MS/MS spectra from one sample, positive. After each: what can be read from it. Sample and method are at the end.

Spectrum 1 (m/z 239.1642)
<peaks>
55.055 = 0.096 = C4H7+ (C10H16O3 lost)
57.070 = 0.320 = C4H9+ (C10H14O3 lost)
69.070 = 0.107 = C5H9+ (C9H14O3 lost)
81.070 = 0.177 = C6H9+ (C8H14O3 lost)
83.086 = 0.162 = C6H11+ (C8H12O3 lost)
85.065 = 0.461 = C5H9O+ (C9H14O2 lost)
95.086 = 0.227 = C7H11+ (C7H12O3 lost)
97.101 = 0.169 = C7H13+ (C7H10O3 lost)
105.070 = 0.177 = C8H9+ (C6H14O3 lost)
107.086 = 0.129 = C8H11+ (C6H12O3 lost)
109.101 = 0.224 = C8H13+ (C6H10O3 lost)
119.086 = 0.249 = C9H11+ (C5H12O3 lost)
121.101 = 0.157 = C9H13+ (C5H10O3 lost)
123.080 = 1.000 = C8H11O+ (C6H12O2 lost)
123.117 = 0.152 = C9H15+ (C5H8O3 lost)
125.096 = 0.138 = C8H13O+ (C6H10O2 lost)
133.101 = 0.134 = C10H13+ (C4H10O3 lost)
135.117 = 0.080 = C10H15+ (C4H8O3 lost)
137.133 = 0.075 = C10H17+ (C4H6O3 lost)
147.117 = 0.204 = C11H15+ (C3H8O3 lost)
151.075 = 0.100 = C9H11O2+ (C5H12O lost)
151.112 = 0.091 = C10H15O+ (C4H8O2 lost)
161.132 = 0.504 = C12H17+ (C2H6O3 lost)
165.091 = 0.077 = C10H13O2+ (C4H10O lost)
165.127 = 0.120 = C11H17O+ (C3H6O2 lost)
165.164 = 0.085 = C12H21+ (C2H2O3 lost)
179.143 = 0.380 = C12H19O+ (C2H4O2 lost)
189.128 = 0.133 = C13H17O+ (CH6O2 lost)
189.164 = 0.190
193.159 = 0.086 = C13H21O+ (CH2O2 lost)
203.179 = 0.104
207.138 = 0.864 = C13H19O2+ (CH4O lost)
207.174 = 0.084
211.169 = 0.318 = C13H23O2+ (CO lost)
221.153 = 0.157 = C14H21O2+ (H2O lost)
239.164 = 0.401 = C14H23O3+ (precursor)
</peaks>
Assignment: The ion is C14H23O3+. RT 20.4 min.

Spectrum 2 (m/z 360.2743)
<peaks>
67.054 = 0.042 = C5H7+
71.086 = 0.039
81.070 = 0.037
83.086 = 0.059 = C6H11+
93.070 = 0.039
95.086 = 0.073 = C7H11+
97.101 = 0.046 = C7H13+
99.081 = 0.081 = C6H11O+
109.101 = 0.087 = C8H13+
121.101 = 0.043 = C9H13+
123.081 = 0.053 = C8H11O+
125.096 = 0.111 = C8H13O+
135.080 = 0.036
135.117 = 0.039
137.096 = 0.044 = C9H13O+
139.112 = 0.076 = C9H15O+
149.097 = 0.071 = C10H13O+
153.091 = 0.063 = C9H13O2+
155.107 = 0.058 = C9H15O2+
159.117 = 0.046 = C12H15+
163.112 = 0.124 = C11H15O+ (C8H23NO4 lost)
167.107 = 0.040
173.117 = 0.081 = C9H17O3+ (C10H21NO2 lost)
177.128 = 0.042 = C12H17O+ (C7H21NO4 lost)
189.113 = 0.039
195.138 = 0.107 = C12H19O2+ (C7H19NO3 lost)
203.128 = 0.085 = C10H19O4+ (C9H19NO lost)
257.190 = 0.039
265.216 = 0.044 = C17H29O2+ (C2H9NO3 lost)
275.201 = 0.191 = C18H27O2+ (CH11NO3 lost)
279.196 = 0.059 = C17H27O3+ (C2H11NO2 lost)
292.200 = 0.053
293.211 = 0.923 = C18H29O3+ (CH9NO2 lost)
307.227 = 0.181 = C19H31O3+ (2 H2O + NH3 lost)
311.223 = 0.087 = C18H31O4+ (CH7NO lost)
325.237 = 1.000 = C19H33O4+ (H2O + NH3 lost)
</peaks>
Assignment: The ion is C19H38NO5+. RT 20.5 min.

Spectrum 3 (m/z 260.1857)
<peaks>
52.952 = 0.034
67.965 = 0.031
69.070 = 0.067 = C5H9+ (C8H17NO4 lost)
81.070 = 0.102 = C6H9+ (C7H17NO4 lost)
83.086 = 0.052 = C6H11+ (C7H15NO4 lost)
91.054 = 0.051 = C7H7+ (C6H19NO4 lost)
93.070 = 0.050 = C7H9+ (C6H17NO4 lost)
95.086 = 0.140 = C7H11+ (C6H15NO4 lost)
105.070 = 0.055 = C8H9+ (C5H17NO4 lost)
107.086 = 0.137 = C8H11+ (C5H15NO4 lost)
109.101 = 0.281 = C8H13+ (C5H13NO4 lost)
119.086 = 0.066 = C9H11+ (C4H15NO4 lost)
122.001 = 0.035
123.117 = 0.147 = C9H15+ (C4H11NO4 lost)
133.101 = 0.599 = C10H13+ (C3H13NO4 lost)
135.117 = 0.099 = C10H15+ (C3H11NO4 lost)
147.117 = 0.057 = C11H15+ (C2H11NO4 lost)
149.132 = 0.041 = C11H17+ (C2H9NO4 lost)
151.112 = 1.000 = C10H15O+ (C3H11NO3 lost)
155.107 = 0.043 = C9H15O2+ (C4H11NO2 lost)
165.164 = 0.388 = C12H21+ (CH5NO4 lost)
168.962 = 0.038
170.205 = 0.039
175.148 = 0.446
179.107 = 0.134 = C11H15O2+ (C2H11NO2 lost)
183.138 = 0.566 = C11H19O2+ (C2H7NO2 lost)
183.175 = 0.120 = C12H23O+ (CH3NO3 lost)
193.122 = 0.048 = C12H17O2+ (CH9NO2 lost)
193.159 = 0.203
200.115 = 0.052
211.133 = 0.220 = C12H19O3+ (CH7NO lost)
211.170 = 0.246
229.144 = 0.352 = C12H21O4+ (CH5N lost)
229.180 = 0.706
243.159 = 0.094 = C13H23O4+ (NH3 lost)
243.196 = 0.128
</peaks>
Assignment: The ion is C13H26NO4+. RT 20.5 min.

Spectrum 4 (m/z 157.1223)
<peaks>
55.055 = 0.325 = C4H7+ (C5H10O2 lost)
57.070 = 0.088 = C4H9+ (C5H8O2 lost)
67.054 = 0.096 = C5H7+ (C4H10O2 lost)
69.070 = 1.000 = C5H9+ (C4H8O2 lost)
71.049 = 0.057 = C4H7O+ (C5H10O lost)
79.054 = 0.179 = C6H7+ (C3H10O2 lost)
81.070 = 0.337 = C6H9+ (C3H8O2 lost)
83.013 = 0.082
83.049 = 0.131 = C5H7O+ (C4H10O lost)
83.086 = 0.330 = C6H11+ (C3H6O2 lost)
85.065 = 0.046 = C5H9O+ (C4H8O lost)
91.054 = 0.045 = C7H7+ (C2H10O2 lost)
93.070 = 0.472 = C7H9+ (C2H8O2 lost)
95.086 = 0.296 = C7H11+ (C2H6O2 lost)
97.028 = 0.047
97.065 = 0.478 = C6H9O+ (C3H8O lost)
97.101 = 0.637 = C7H13+ (C2H4O2 lost)
99.081 = 0.060 = C6H11O+ (C3H6O lost)
101.023 = 0.042
101.060 = 0.060 = C5H9O2+ (C4H8 lost)
111.044 = 0.067
111.081 = 0.422 = C7H11O+ (C2H6O lost)
111.117 = 0.449 = C8H15+ (CH2O2 lost)
115.076 = 0.056 = C6H11O2+ (C3H6 lost)
121.065 = 0.070
121.101 = 0.564 = C9H13+ (2 H2O lost)
125.060 = 0.050
125.096 = 0.102 = C8H13O+ (CH4O lost)
129.070 = 0.092
129.091 = 0.078 = C7H13O2+ (C2H4 lost)
139.075 = 0.499
139.112 = 0.868 = C9H15O+ (H2O lost)
142.078 = 0.080
143.034 = 0.079
143.070 = 0.079
157.122 = 0.320 = C9H17O2+ (precursor)
</peaks>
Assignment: C9H17O2+; most likely C9H16O2 as [M+H]+. No structure assigned. Likely class: Lactones. RT 20.5 min.
Chance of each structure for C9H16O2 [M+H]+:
- Delta-nonalactone, CCCCC1CCCC(=O)O1, p=0.10
- Allyl hexanoate, C=CCOC(=O)CCCCC, p=0.08
- Hept-trans-2-en-1-yl acetate, CCCCC=CCOC(C)=O, p=0.06
- 8-ethyloxocan-2-one, CCC1CCCCCC(=O)O1, p=0.06
- -Nonanolactone, CCCCCC1CCC(=O)O1, p=0.05
- none of these, p=0.65

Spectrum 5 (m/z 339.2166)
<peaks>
67.054 = 0.189 = C5H7+
81.070 = 0.403 = C6H9+
93.070 = 0.228 = C7H9+
95.086 = 0.694 = C7H11+
97.101 = 0.113 = C7H13+
107.086 = 0.211 = C8H11+
109.101 = 0.403 = C8H13+
119.085 = 0.156 = C9H11+
121.101 = 0.263 = C9H13+
123.080 = 0.112 = C8H11O+
123.117 = 0.134 = C9H15+
131.086 = 0.164 = C10H11+
133.101 = 0.189 = C10H13+
135.080 = 0.208 = C9H11O+
135.117 = 0.188 = C10H15+
137.096 = 0.144 = C9H13O+
145.101 = 0.216 = C11H13+ (C8H18O5 lost)
147.117 = 0.138 = C11H15+ (C8H16O5 lost)
149.096 = 0.165 = C10H13O+ (C9H18O4 lost)
159.117 = 0.149 = C12H15+ (C7H16O5 lost)
163.112 = 0.135 = C11H15O+ (C8H16O4 lost)
175.148 = 0.111 = C13H19+ (C6H12O5 lost)
177.128 = 0.125 = C12H17O+ (C7H14O4 lost)
201.164 = 0.508 = C15H21+ (C4H10O5 lost)
217.008 = 0.194
219.175 = 0.427 = C15H23O+ (C4H8O4 lost)
243.174 = 0.201 = C17H23O+ (C2H8O4 lost)
247.169 = 0.114 = C16H23O2+ (C3H8O3 lost)
251.201 = 0.492 = C16H27O2+ (C3H4O3 lost)
261.185 = 0.567 = C17H25O2+ (C2H6O3 lost)
275.201 = 0.132 = C18H27O2+ (CH2O2 + H2O lost)
279.196 = 0.216 = C17H27O3+ (C2H4O2 lost)
289.180 = 1.000 = C18H25O3+ (CH6O2 lost)
307.190 = 0.676 = C18H27O4+ (CH4O lost)
307.227 = 0.143
339.214 = 0.310 = C19H31O5+ (precursor)
</peaks>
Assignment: The ion is C19H31O5+. RT 20.5 min.

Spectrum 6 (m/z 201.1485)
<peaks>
55.055 = 0.056 = C4H7+ (C7H14O3 lost)
57.034 = 0.045 = C3H5O+ (C8H16O2 lost)
67.054 = 0.089 = C5H7+ (C6H14O3 lost)
71.049 = 0.068 = C4H7O+ (C7H14O2 lost)
81.070 = 0.339 = C6H9+ (C5H12O3 lost)
83.086 = 0.158 = C6H11+ (C5H10O3 lost)
91.054 = 0.063 = C7H7+ (C4H14O3 lost)
93.070 = 0.104 = C7H9+ (C4H12O3 lost)
95.085 = 0.141 = C7H11+ (C4H10O3 lost)
97.101 = 0.048 = C7H13+ (C4H8O3 lost)
101.060 = 0.088 = C5H9O2+ (C6H12O lost)
105.070 = 0.076 = C8H9+ (C3H12O3 lost)
107.086 = 0.068 = C8H11+ (C3H10O3 lost)
109.101 = 0.157 = C8H13+ (C3H8O3 lost)
111.044 = 0.059
111.081 = 0.046 = C7H11O+ (C4H10O2 lost)
119.086 = 0.061 = C9H11+ (C2H10O3 lost)
123.080 = 0.114 = C8H11O+ (C3H10O2 lost)
123.117 = 1.000 = C9H15+ (C2H6O3 lost)
129.055 = 0.075 = C6H9O3+ (C5H12 lost)
133.101 = 0.310 = C10H13+ (CH8O3 lost)
137.132 = 0.088 = C10H17+ (CH2O2 + H2O lost)
141.091 = 0.066 = C8H13O2+ (C3H8O lost)
141.128 = 0.161 = C9H17O+ (C2H4O2 lost)
145.101 = 0.089
147.065 = 0.053
147.117 = 0.072 = C11H15+ (3 H2O lost)
151.075 = 0.164
151.112 = 0.170 = C10H15O+ (CH6O2 lost)
159.117 = 0.096
169.122 = 0.187 = C10H17O2+ (CH4O lost)
173.096 = 0.071
173.133 = 0.102
183.117 = 0.053
187.133 = 0.660 = C10H19O3+ (CH2 lost)
201.148 = 0.135 = C11H21O3+ (precursor)
</peaks>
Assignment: C11H21O3+; most likely C11H20O3 as [M+H]+. No structure assigned. RT 20.5 min.
Chance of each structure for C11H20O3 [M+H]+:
- Methyl 9-oxodecanoate, COC(=O)CCCCCCCC(C)=O, p=0.24
- methyl (2S,4S,6R)-2,4,6-trimethyl-7-oxoheptanoate, COC(=O)C(C)CC(C)CC(C)C=O, p=0.05
- none of these, p=0.71

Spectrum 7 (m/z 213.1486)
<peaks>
55.055 = 0.040 = C4H7+ (C8H14O3 lost)
57.034 = 0.033
57.070 = 0.034
67.054 = 0.112 = C5H7+ (C7H14O3 lost)
69.070 = 0.441 = C5H9+ (C7H12O3 lost)
71.049 = 0.048 = C4H7O+ (C8H14O2 lost)
79.054 = 0.131 = C6H7+ (C6H14O3 lost)
81.070 = 0.129 = C6H9+ (C6H12O3 lost)
83.049 = 0.055 = C5H7O+ (C7H14O2 lost)
83.086 = 0.120 = C6H11+ (C6H10O3 lost)
85.065 = 0.032
93.070 = 0.226 = C7H9+ (C5H12O3 lost)
95.086 = 0.167 = C7H11+ (C5H10O3 lost)
97.065 = 0.292 = C6H9O+ (C6H12O2 lost)
107.086 = 0.282 = C8H11+ (C4H10O3 lost)
109.101 = 0.099 = C8H13+ (C4H8O3 lost)
111.044 = 0.036
111.081 = 0.073 = C7H11O+ (C5H10O2 lost)
111.117 = 0.101 = C8H15+ (C4H6O3 lost)
119.086 = 0.032
121.101 = 0.130 = C9H13+ (C3H8O3 lost)
135.117 = 1.000 = C10H15+ (C2H6O3 lost)
145.101 = 0.133 = C11H13+ (CH8O3 lost)
153.127 = 0.409 = C10H17O+ (C2H4O2 lost)
163.112 = 0.147 = C11H15O+ (CH6O2 lost)
181.122 = 0.035
195.138 = 0.070 = C12H19O2+ (H2O lost)
</peaks>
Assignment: The ion is C12H21O3+. RT 20.6 min.

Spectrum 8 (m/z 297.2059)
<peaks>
69.070 = 0.093 = C5H9+
81.070 = 0.104 = C6H9+
95.086 = 0.182 = C7H11+
97.101 = 0.096 = C7H13+
107.086 = 0.125 = C8H11+ (C9H18O4 lost)
109.101 = 0.160 = C8H13+ (C9H16O4 lost)
111.044 = 0.139 = C6H7O2+ (C11H22O2 lost)
111.080 = 0.093 = C7H11O+ (C10H18O3 lost)
119.085 = 0.086 = C9H11+ (C8H18O4 lost)
121.101 = 0.175 = C9H13+ (C8H16O4 lost)
123.081 = 0.084 = C8H11O+ (C9H18O3 lost)
123.117 = 0.086 = C9H15+ (C8H14O4 lost)
125.060 = 0.199 = C7H9O2+ (C10H20O2 lost)
125.096 = 0.101 = C8H13O+ (C9H16O3 lost)
133.101 = 0.100 = C10H13+ (C7H16O4 lost)
135.117 = 0.172 = C10H15+ (C7H14O4 lost)
137.096 = 0.141 = C9H13O+ (C8H16O3 lost)
139.075 = 0.078 = C8H11O2+ (C9H18O2 lost)
149.096 = 0.094 = C10H13O+ (C7H16O3 lost)
149.132 = 0.087 = C11H17+ (C6H12O4 lost)
153.055 = 0.123 = C8H9O3+ (C9H20O lost)
153.091 = 0.103 = C9H13O2+ (C8H16O2 lost)
159.117 = 0.090 = C12H15+ (C5H14O4 lost)
167.107 = 0.084 = C10H15O2+ (C7H14O2 lost)
181.123 = 0.075 = C11H17O2+ (C6H12O2 lost)
187.148 = 0.086 = C14H19+ (C3H10O4 lost)
201.164 = 0.110 = C15H21+ (C2H8O4 lost)
219.175 = 0.366 = C15H23O+ (C2H6O3 lost)
237.185 = 0.164 = C15H25O2+ (C2H4O2 lost)
237.204 = 0.120
247.169 = 0.451 = C16H23O2+ (CH6O2 lost)
265.180 = 1.000 = C16H25O3+ (CH4O lost)
265.216 = 0.098
279.196 = 0.092 = C17H27O3+ (H2O lost)
279.232 = 0.133
297.206 = 0.253 = C17H29O4+ (precursor)
</peaks>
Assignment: The ion is C17H29O4+. RT 20.6 min.

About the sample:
Source given for the study: environmental samples
Method: laboratory 24
Material: algae extract 45% in marine DOM
Extract: PPL solid-phase extraction
Study: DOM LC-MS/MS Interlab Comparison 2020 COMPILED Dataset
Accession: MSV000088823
